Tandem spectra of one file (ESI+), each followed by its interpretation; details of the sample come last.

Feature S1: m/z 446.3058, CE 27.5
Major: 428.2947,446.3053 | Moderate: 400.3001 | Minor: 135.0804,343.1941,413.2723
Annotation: C30H40NO2+; most likely C30H39NO2 as [M+H]+. No structure assigned. Confidence 0.79.

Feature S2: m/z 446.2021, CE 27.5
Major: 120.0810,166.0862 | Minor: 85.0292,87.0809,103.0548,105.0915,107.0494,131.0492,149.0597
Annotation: Precursor ion composition C20H32NO10+; no structure assigned.

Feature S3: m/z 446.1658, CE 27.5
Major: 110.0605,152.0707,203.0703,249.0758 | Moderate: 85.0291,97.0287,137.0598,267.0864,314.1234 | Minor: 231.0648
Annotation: Ion formula C19H28NO11+; adduct and structure open. Confidence 0.98.

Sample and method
Source given for the study: Taxus wallichiana var. chinensis
MS platform: Q Exactive
Dataset: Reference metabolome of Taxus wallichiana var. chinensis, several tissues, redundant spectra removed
